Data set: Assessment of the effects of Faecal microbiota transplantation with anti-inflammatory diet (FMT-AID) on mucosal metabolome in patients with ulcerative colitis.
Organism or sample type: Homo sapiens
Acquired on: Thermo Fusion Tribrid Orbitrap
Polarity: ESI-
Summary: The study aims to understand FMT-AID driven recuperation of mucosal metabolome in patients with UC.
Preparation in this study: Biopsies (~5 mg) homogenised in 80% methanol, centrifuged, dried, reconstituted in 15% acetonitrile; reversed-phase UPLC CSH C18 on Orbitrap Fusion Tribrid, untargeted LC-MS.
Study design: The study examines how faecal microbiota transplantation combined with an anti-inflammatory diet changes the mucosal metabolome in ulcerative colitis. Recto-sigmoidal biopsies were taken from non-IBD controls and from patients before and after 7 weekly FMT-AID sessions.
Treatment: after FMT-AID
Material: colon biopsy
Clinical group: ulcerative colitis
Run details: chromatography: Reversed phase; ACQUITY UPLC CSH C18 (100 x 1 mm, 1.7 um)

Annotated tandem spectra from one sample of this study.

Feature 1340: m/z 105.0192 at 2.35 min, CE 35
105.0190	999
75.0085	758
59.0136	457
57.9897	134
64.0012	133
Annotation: The ion is C3H5O4-.
Peak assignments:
- 105.0190 C3H5O4- precursor
- 75.0085 C2H3O3- (CH2O lost)
- 59.0136 C2H3O2- (CH2O2 lost)

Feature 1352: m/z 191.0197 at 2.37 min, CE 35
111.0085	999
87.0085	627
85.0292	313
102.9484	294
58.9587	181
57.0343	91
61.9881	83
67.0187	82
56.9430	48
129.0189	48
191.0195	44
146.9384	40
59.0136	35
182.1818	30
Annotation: Neutral formula C6H8O7 ([M-H]-); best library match Citric acid, SMILES O=C(O)CC(O)(CC(=O)O)C(=O)O. (Carboxylic acids and derivatives).
Peak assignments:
- 191.0195 C6H7O7- precursor
- 129.0189 C5H5O4- (CH2O3 lost)
- 111.0085 C5H3O3- (CH4O4 lost)
- 87.0085 C3H3O3-
- 85.0292 C4H5O2-
- 67.0187 C4H3O-
- 59.0136 C2H3O2- acetate or sugar cross-ring ion
- 57.0343 C3H5O-

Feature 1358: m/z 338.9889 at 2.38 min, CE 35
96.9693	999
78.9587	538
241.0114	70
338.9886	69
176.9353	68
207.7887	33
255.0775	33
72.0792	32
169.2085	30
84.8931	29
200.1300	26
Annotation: Ion C6H13O12P2-, likely [M-H]- of C6H14O12P2; structure open. Class: Organooxygen compounds.
Chance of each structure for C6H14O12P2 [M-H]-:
- 30% Fosfructose, O=P(O)(O)OCC1OC(O)(COP(=O)(O)O)C(O)C1O
- 14% 1,6-di-O-phosphono-fructose, O=C(COP(=O)(O)O)C(O)C(O)C(O)COP(=O)(O)O
- 13% Fructose 2,6-bisphosphate, O=P(O)(O)OCC1OC(CO)(OP(=O)(O)O)C(O)C1O
- 43% other
Peak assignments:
- 338.9886 C6H13O12P2- precursor
- 241.0114 C6H10O8P- (H3PO4 lost)
- 96.9693 H2O4P-
- 78.9587 O3P-

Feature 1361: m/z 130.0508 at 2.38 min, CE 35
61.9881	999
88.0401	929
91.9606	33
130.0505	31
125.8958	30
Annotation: The ion is C5H8NO3-.
Peak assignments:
- 130.0505 C5H8NO3- precursor
- 88.0401 C3H6NO2- (C2H2O lost)

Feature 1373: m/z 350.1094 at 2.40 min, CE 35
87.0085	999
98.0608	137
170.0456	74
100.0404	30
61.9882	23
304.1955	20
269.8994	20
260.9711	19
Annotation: Ion C13H20NO10-, likely [M-H]- of C13H21NO10; structure open. Class: Organooxygen compounds.
Chance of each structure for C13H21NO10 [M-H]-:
- 47% N-Acetyl-9-O-acetylneuraminic acid, CC(=O)NC1C(O)CC(O)(C(=O)O)OC1C(O)C(O)COC(C)=O
- 10% 7-O-Acetyl-N-acetylneuraminic acid, CC(=O)NC1C(O)CC(O)(C(=O)O)OC1C(OC(C)=O)C(O)CO
- 5% CC(=O)NC(C(O)CC(=O)C(=O)O)C(O)C(O)C(O)COC(C)=O
- 4% CC(=O)NC1C(O)CC(O)(C(=O)O)OC1C(O)C(CO)OC(C)=O
- 3% CC(=O)NC1C(OC(C)=O)CC(O)(C(=O)O)OC1C(O)C(O)CO
- 31% other
Peak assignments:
- 170.0456 C7H8NO4-
- 98.0608 C5H8NO-
- 87.0085 C3H3O3-

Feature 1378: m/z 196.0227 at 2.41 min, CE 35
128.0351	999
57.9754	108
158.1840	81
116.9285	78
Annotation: The ion is C6H7NNaO5-. Another ion of the same compound would help confirm this.
Peak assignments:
- 128.0351 C5H6NO3- (CHNaO2 lost)

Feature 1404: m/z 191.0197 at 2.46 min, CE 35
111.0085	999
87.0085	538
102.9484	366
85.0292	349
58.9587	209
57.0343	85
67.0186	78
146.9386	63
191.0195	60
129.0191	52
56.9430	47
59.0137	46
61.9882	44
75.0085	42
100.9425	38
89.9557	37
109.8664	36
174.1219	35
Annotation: Putatively Citric acid (C6H8O7, [M-H]-): O=C(O)CC(O)(CC(=O)O)C(=O)O. Belongs to Carboxylic acids and derivatives.
Peak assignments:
- 191.0195 C6H7O7- precursor
- 129.0191 C5H5O4- (CH2O3 lost)
- 111.0085 C5H3O3- (CH4O4 lost)
- 87.0085 C3H3O3-
- 85.0292 C4H5O2-
- 67.0186 C4H3O-
- 59.0137 C2H3O2- acetate or sugar cross-ring ion
- 57.0343 C3H5O-

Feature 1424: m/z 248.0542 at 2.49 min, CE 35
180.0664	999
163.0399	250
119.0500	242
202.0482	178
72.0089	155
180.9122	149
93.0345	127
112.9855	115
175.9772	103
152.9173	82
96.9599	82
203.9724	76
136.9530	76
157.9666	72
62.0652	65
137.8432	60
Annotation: The ion is C10H11NNaO5-. Another ion of the same compound would help confirm this.
Peak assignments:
- 202.0482 C9H9NNaO3- (CH2O2 lost)
- 180.0664 C9H10NO3- (CHNaO2 lost)
- 163.0399 C9H7O3- (CH4NNaO2 lost)
- 119.0500 C8H7O-
- 112.9855 C2H2NaO4-
- 93.0345 C6H5O-
- 72.0089 C2H2NO2-

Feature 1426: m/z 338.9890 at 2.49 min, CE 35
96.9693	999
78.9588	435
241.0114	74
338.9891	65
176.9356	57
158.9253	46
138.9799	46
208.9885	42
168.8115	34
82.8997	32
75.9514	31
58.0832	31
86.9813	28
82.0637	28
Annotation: Ion C6H13O12P2-, likely [M-H]- of C6H14O12P2; structure open.
Chance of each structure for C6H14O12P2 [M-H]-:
- 30% Fosfructose, O=P(O)(O)OCC1OC(O)(COP(=O)(O)O)C(O)C1O
- 14% 1,6-di-O-phosphono-fructose, O=C(COP(=O)(O)O)C(O)C(O)C(O)COP(=O)(O)O
- 13% Fructose 2,6-bisphosphate, O=P(O)(O)OCC1OC(CO)(OP(=O)(O)O)C(O)C1O
- 43% other
Peak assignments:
- 338.9891 C6H13O12P2- precursor
- 241.0114 C6H10O8P- (H3PO4 lost)
- 138.9799 C2H4O5P-
- 96.9693 H2O4P-
- 78.9588 O3P-

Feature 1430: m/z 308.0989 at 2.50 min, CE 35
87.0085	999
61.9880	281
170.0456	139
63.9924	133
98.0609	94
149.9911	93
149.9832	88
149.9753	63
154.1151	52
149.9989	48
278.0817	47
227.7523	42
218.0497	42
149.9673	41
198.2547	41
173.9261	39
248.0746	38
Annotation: The ion is C11H18NO9-. Class: Organooxygen compounds.
Peak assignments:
- 170.0456 C7H8NO4-
- 149.9673 C2NO7-
- 98.0609 C5H8NO-
- 87.0085 C3H3O3-

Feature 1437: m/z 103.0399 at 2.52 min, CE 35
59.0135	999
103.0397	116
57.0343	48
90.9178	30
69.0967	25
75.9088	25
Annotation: The ion is C4H7O3-.
Peak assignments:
- 103.0397 C4H7O3- precursor
- 59.0135 C2H3O2- (C2H4O lost)
- 57.0343 C3H5O- (CH2O2 lost)

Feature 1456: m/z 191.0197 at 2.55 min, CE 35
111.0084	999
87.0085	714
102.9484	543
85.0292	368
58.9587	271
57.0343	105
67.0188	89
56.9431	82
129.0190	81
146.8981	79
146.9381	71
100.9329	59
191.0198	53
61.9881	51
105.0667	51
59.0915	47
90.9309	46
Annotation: Level 2: Citric acid | C6H8O7 | [M-H]- | O=C(O)CC(O)(CC(=O)O)C(=O)O. (Organic acids and derivatives > Carboxylic acids and derivatives).
Peak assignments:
- 191.0198 C6H7O7- precursor
- 129.0190 C5H5O4- (CH2O3 lost)
- 111.0084 C5H3O3- (CH4O4 lost)
- 87.0085 C3H3O3-
- 85.0292 C4H5O2-
- 67.0188 C4H3O-
- 57.0343 C3H5O-
